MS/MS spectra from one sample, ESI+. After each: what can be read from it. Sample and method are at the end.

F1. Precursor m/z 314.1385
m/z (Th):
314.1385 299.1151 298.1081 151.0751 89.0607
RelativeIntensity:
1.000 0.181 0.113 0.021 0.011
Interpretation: Composition C18H20NO4+; not identified further. (p = 0.98).
Peak assignments: 151.0751 C9H11O2+; 298.1081 C17H16NO4+; 299.1151 C17H17NO4+•; 314.1385 precursor

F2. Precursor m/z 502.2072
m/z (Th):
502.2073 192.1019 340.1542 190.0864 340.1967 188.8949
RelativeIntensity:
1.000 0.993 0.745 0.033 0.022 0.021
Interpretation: Level 4: C26H32NO9+.
Peak assignments: 192.1019 C11H14NO2+; 340.1542 C20H22NO4+; 502.2073 precursor

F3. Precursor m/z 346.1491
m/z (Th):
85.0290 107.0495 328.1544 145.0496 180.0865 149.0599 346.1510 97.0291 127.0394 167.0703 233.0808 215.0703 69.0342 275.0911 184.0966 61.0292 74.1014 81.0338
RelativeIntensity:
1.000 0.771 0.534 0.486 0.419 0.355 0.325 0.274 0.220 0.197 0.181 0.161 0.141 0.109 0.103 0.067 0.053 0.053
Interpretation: Composition C15H24NO8+; not identified further. Likely class: Organooxygen compounds. (p = 1.00).
Peak assignments: 61.0292 C2H5O2+; 69.0342 C4H5O+; 81.0338 C5H5O+; 85.0290 C4H5O2+; 97.0291 C5H5O2+; 107.0495 C7H7O+; 127.0394 C6H7O3+; 145.0496 C6H9O4+; 149.0599 C9H9O2+; 167.0703 C9H11O3+; 180.0865 C6H14NO5+; 184.0966 C9H14NO3+; 215.0703 C13H11O3+; 233.0808 C13H13O4+; 275.0911 C15H15O5+; 346.1510 precursor

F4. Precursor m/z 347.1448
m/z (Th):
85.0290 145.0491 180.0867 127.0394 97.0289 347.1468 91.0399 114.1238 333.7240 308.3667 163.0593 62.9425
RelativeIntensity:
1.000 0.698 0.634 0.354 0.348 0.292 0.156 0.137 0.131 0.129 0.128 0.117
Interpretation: C14H23N2O8+; most likely C14H19NO8 as [M+NH4]+. No structure assigned. Likely class: Organooxygen compounds. (p = 0.93).
Structure candidates for C14H19NO8 [M+NH4]+, most likely first: O=[N+]([O-])CCc1ccc(OC2OC(CO)C(O)C(O)C2O)cc1: 13%; O=[N+]([O-])c1ccc(CCOC2OC(CO)C(O)C(O)C2O)cc1: 4%; none of these: 83%
Peak assignments: 85.0290 C4H5O2+; 91.0399 C3H7O3+; 97.0289 C5H5O2+; 127.0394 C6H7O3+; 145.0491 C6H9O4+; 180.0867 C6H14NO5+; 347.1468 precursor

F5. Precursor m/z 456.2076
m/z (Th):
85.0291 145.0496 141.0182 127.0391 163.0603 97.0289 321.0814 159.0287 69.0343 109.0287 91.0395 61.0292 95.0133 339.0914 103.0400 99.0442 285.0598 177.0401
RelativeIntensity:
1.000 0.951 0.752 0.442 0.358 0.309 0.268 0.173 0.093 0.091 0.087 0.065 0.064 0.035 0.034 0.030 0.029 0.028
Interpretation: C18H34NO12+; most likely C18H30O12 as [M+NH4]+. No structure assigned. Likely class: Fatty Acyls. (p = 0.99).
Peak assignments: 61.0292 C2H5O2+; 69.0343 C4H5O+; 85.0291 C4H5O2+; 91.0395 C3H7O3+; 95.0133 C5H3O2+; 97.0289 C5H5O2+; 109.0287 C6H5O2+; 127.0391 C6H7O3+; 141.0182 C6H5O4+; 145.0496 C6H9O4+; 159.0287 C6H7O5+; 163.0603 C6H11O5+

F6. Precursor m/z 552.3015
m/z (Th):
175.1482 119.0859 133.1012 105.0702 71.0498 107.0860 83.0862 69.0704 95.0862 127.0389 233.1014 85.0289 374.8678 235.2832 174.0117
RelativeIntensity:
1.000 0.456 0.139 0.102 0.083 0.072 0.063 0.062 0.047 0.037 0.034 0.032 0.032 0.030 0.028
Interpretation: C25H46NO12+; most likely C25H42O12 as [M+NH4]+. No structure assigned. Likely class: Prenol lipids. (p = 0.97).
Structure candidates for C25H42O12 [M+NH4]+, most likely first: CC1=C(C=CC(C)OC2OC(CO)C(O)C(O)C2O)C(C)(C)CC(OC2OC(CO)C(O)C(O)C2O)C1: 17%; 3-hydroxy-beta-ionol 3-[glucosyl-(1->6)-glucoside], CC1=C(C=CC(C)O)C(C)(C)CC(OC2OC(COC3OC(CO)C(O)C(O)C3O)C(O)C(O)C2O)C1: 9%; none of these: 74%
Peak assignments: 69.0704 C5H9+; 71.0498 C4H7O+; 83.0862 C6H11+; 95.0862 C7H11+; 105.0702 C8H9+; 107.0860 C8H11+; 119.0859 C9H11+; 133.1012 C10H13+; 175.1482 C13H19+

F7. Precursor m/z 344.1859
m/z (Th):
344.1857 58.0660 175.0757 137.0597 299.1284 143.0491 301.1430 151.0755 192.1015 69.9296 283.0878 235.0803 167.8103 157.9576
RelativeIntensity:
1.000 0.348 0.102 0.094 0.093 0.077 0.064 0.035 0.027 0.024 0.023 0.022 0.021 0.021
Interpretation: Tembetarine, COc1ccc(CC2c3cc(O)c(OC)cc3CC[N+]2(C)C)cc1O or a close isomer (C20H26NO4, [M]+). Likely class: Isoquinolines and derivatives. (p = 0.90).
Structure candidates for C20H26NO4 [M]+, most likely first: Tembetarine, COc1ccc(CC2c3cc(O)c(OC)cc3CC[N+]2(C)C)cc1O: 9%; COc1cc(CC2c3cc(O)c(OC)cc3CC[N+]2(C)C)ccc1O: 9%; COc1ccc(CC2c3cc(OC)c(O)cc3CC[N+]2(C)C)cc1O: 3%; none of these: 79%
Peak assignments: 58.0660 C3H8N+; 137.0597 C8H9O2+; 143.0491 C10H7O+; 151.0755 C9H11O2+; 175.0757 C11H11O2+; 192.1015 C11H14NO2+; 299.1284 C18H19O4+; 344.1857 precursor

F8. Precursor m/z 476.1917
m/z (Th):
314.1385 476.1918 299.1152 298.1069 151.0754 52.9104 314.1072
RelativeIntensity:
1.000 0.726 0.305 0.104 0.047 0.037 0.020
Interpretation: Composition C24H30NO9+; not identified further. (p = 0.97).
Peak assignments: 151.0754 C9H11O2+; 299.1152 C17H17NO4+•; 314.1385 C18H20NO4+; 476.1918 precursor

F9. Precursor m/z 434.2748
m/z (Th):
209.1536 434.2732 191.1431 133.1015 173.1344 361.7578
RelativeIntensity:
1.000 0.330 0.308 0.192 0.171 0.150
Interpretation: Composition C21H40NO8+; not identified further. (p = 0.96).
Peak assignments: 133.1015 C10H13+; 191.1431 C13H19O+; 209.1536 C13H21O2+; 434.2732 precursor

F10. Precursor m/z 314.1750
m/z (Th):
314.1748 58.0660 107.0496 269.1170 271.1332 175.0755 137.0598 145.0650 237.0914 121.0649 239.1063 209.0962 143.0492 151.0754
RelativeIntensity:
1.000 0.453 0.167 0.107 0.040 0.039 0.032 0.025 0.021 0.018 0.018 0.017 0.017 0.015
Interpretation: [M]+ of Lotusine (C19H24NO3); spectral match. COc1cc2c(cc1O)CC[N+](C)(C)C2Cc1ccc(O)cc1 The spectrum does not separate it from Magnocurarine (COc1cc2c(cc1O)C(Cc1ccc(O)cc1)[N+](C)(C)CC2). (Organoheterocyclic compounds / Isoquinolines and derivatives). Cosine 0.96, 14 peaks.
Peak assignments: 58.0660 C3H8N+; 107.0496 C7H7O+; 121.0649 C8H9O+; 137.0598 C8H9O2+; 143.0492 C10H7O+; 145.0650 C10H9O+; 151.0754 C9H11O2+; 175.0755 C11H11O2+; 209.0962 C15H13O+; 237.0914 C16H13O2+; 239.1063 C16H15O2+; 269.1170 C17H17O3+; 271.1332 C17H19O3+; 314.1748 precursor

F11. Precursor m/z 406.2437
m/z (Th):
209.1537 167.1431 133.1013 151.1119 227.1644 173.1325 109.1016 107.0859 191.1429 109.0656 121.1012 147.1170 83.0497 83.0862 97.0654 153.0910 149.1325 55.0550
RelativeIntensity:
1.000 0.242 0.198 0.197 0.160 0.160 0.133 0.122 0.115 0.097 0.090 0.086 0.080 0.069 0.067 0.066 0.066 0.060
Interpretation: C19H36NO8+; most likely C19H32O8 as [M+NH4]+. No structure assigned. Likely class: Prenol lipids. (p = 0.98).
Peak assignments: 55.0550 C4H7+; 83.0497 C5H7O+; 83.0862 C6H11+; 97.0654 C6H9O+; 107.0859 C8H11+; 109.0656 C7H9O+; 109.1016 C8H13+; 121.1012 C9H13+; 133.1013 C10H13+; 147.1170 C11H15+; 149.1325 C11H17+; 151.1119 C10H15O+; 153.0910 C9H13O2+; 167.1431 C11H19O+; 173.1325 C13H17+; 191.1429 C13H19O+; 209.1537 C13H21O2+; 227.1644 C13H23O3+

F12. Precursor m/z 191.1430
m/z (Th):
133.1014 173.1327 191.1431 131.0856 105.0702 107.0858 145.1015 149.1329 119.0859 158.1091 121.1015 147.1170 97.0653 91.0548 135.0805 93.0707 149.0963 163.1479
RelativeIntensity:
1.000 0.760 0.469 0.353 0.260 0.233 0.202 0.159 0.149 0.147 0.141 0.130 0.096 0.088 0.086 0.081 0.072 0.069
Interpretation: Composition C13H19O+; not identified further. (p = 1.00) Co-elutes with F9, which gives this ion as a fragment: possibly formed in the source.
Peak assignments: 91.0548 C7H7+; 93.0707 C7H9+; 97.0653 C6H9O+; 105.0702 C8H9+; 107.0858 C8H11+; 119.0859 C9H11+; 121.1015 C9H13+; 131.0856 C10H11+; 133.1014 C10H13+; 135.0805 C9H11O+; 145.1015 C11H13+; 147.1170 C11H15+; 149.0963 C10H13O+; 149.1329 C11H17+; 158.1091 C12H14+•; 163.1479 C12H19+; 173.1327 C13H17+; 191.1431 precursor

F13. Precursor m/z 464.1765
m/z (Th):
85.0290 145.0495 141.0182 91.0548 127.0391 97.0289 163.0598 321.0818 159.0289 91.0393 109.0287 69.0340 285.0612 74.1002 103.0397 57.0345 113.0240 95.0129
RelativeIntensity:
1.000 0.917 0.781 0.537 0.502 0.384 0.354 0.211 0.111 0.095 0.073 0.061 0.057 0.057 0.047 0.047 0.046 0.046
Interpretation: C19H30NO12+; most likely C19H26O12 as [M+NH4]+. No structure assigned. Likely class: Organooxygen compounds. (p = 1.00).
Peak assignments: 57.0345 C3H5O+; 69.0340 C4H5O+; 85.0290 C4H5O2+; 91.0393 C3H7O3+; 91.0548 C7H7+; 95.0129 C5H3O2+; 97.0289 C5H5O2+; 103.0397 C4H7O3+; 109.0287 C6H5O2+; 113.0240 C5H5O3+; 127.0391 C6H7O3+; 141.0182 C6H5O4+; 145.0495 C6H9O4+; 159.0289 C6H7O5+; 163.0598 C6H11O5+; 285.0612 C12H13O8+; 321.0818 C12H17O10+

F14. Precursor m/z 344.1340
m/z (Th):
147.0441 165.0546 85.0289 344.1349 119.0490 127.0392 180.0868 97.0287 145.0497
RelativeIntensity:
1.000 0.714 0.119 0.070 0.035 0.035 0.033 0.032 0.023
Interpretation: C15H22NO8+; most likely C15H18O8 as [M+NH4]+. No structure assigned. Likely class: Organooxygen compounds. (p = 1.00).
Structure candidates for C15H18O8 [M+NH4]+, most likely first: O=C(O)C=Cc1ccc(OC2OC(CO)C(O)C(O)C2O)cc1: 30%; Coumaroyl Hexoside, O=C(C=Cc1ccc(O)cc1)OC1OC(CO)C(O)C(O)C1O: 8%; O=C(O)C=Cc1ccccc1OC1OC(CO)C(O)C(O)C1O: 5%; none of these: 57%
Peak assignments: 85.0289 C4H5O2+; 147.0441 C9H7O2+; 165.0546 C9H9O3+; 344.1349 precursor

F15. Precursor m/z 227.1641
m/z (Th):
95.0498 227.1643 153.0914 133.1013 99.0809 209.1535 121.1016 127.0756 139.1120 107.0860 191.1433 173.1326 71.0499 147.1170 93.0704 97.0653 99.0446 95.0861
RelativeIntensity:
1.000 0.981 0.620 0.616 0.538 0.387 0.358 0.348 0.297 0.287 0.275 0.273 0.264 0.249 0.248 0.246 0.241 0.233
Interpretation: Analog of 7-methylidene-10-oxo-4-propan-2-ylundec-5-enoic acid (C=C(C=CC(CCC(=O)O)C(C)C)CCC(C)=O); mass difference -26.0157, -C2H2. Likely C13H22O3, observed as [M+H]+. Treat the relationship as a lead only. Co-elutes with F11, which gives this ion as a fragment: possibly formed in the source.
Peak assignments: 71.0499 C4H7O+; 93.0704 C7H9+; 95.0498 C6H7O+; 95.0861 C7H11+; 97.0653 C6H9O+; 99.0446 C5H7O2+; 107.0860 C8H11+; 121.1016 C9H13+; 127.0756 C7H11O2+; 133.1013 C10H13+; 139.1120 C9H15O+; 147.1170 C11H15+; 153.0914 C9H13O2+; 173.1326 C13H17+; 191.1433 C13H19O+; 209.1535 C13H21O2+; 227.1643 precursor

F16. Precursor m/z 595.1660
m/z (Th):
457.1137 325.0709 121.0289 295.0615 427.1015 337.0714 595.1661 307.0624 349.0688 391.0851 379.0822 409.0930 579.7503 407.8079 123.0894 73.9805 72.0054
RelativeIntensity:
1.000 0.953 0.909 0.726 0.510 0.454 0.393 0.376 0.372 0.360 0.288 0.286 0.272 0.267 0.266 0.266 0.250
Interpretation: Composition C27H31O15+; not identified further. Likely class: Flavonoids. (p = 0.99).
Peak assignments: 121.0289 C7H5O2+; 295.0615 C17H11O5+; 325.0709 C18H13O6+; 337.0714 C19H13O6+; 457.1137 C23H21O10+; 595.1661 precursor

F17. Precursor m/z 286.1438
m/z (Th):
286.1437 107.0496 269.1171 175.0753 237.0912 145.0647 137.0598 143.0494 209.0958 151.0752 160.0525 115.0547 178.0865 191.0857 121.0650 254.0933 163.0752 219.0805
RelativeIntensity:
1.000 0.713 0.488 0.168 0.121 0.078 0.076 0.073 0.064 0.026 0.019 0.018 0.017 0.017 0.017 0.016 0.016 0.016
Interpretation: Coclaurine, C17H19NO3, [M+H]+, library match (level 2). SMILES COc1cc2c(cc1O)C(Cc1ccc(O)cc1)NCC2. Compound class: Isoquinolines and derivatives.
Peak assignments: 107.0496 C7H7O+ hydroxybenzyl; 115.0547 C9H7+; 121.0650 C8H9O+; 137.0598 C8H9O2+; 143.0494 C10H7O+; 145.0647 C10H9O+; 151.0752 C9H11O2+; 163.0752 C10H11O2+; 175.0753 C11H11O2+; 178.0865 C10H12NO2+ (*C1NCCc2cc(OC)c(O)cc21); 191.0857 C15H11+; 209.0958 C15H13O+; 219.0805 C16H11O+; 237.0912 C16H13O2+; 269.1171 C17H17O3+; 286.1437 precursor

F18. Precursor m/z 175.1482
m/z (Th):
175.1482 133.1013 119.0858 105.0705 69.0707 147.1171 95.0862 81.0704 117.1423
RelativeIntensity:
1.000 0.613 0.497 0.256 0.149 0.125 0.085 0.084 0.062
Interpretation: Composition C13H19+; not identified further. (p = 1.00).
Peak assignments: 69.0707 C5H9+; 81.0704 C6H9+; 95.0862 C7H11+; 105.0705 C8H9+; 119.0858 C9H11+; 133.1013 C10H13+; 147.1171 C11H15+; 175.1482 precursor

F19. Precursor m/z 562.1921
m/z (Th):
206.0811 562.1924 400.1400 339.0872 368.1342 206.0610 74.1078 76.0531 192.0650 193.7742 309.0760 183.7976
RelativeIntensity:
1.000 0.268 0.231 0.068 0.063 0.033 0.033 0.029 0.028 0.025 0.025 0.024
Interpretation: Tentative composition C27H32NO12+. (p = 0.72).
Peak assignments: 206.0811 C11H12NO3+; 339.0872 C19H15O6+; 368.1342 C17H22NO8+; 400.1400 C21H22NO7+; 562.1924 precursor

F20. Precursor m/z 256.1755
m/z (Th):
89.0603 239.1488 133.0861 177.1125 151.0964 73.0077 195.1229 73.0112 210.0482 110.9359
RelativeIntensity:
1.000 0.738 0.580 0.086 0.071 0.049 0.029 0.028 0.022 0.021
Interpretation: C10H22O6, seen as [M+NH4]+; assigned to pentaethylene glycol, OCCOCCOCCOCCOCCO. Likely class: Organooxygen compounds. (p = 0.91).
Structure candidates for C10H22O6 [M+NH4]+, most likely first: pentaethylene glycol, OCCOCCOCCOCCOCCO: 91%; none of these: 9%
Peak assignments: 89.0603 C4H9O2+ (*CCOCCO); 133.0861 C6H13O3+ (*CCOCCOCCO); 151.0964 C6H15O4+ (*OCCOCCOCCO); 177.1125 C8H17O4+ (*CCOCCOCCOCCO); 239.1488 C10H23O6+
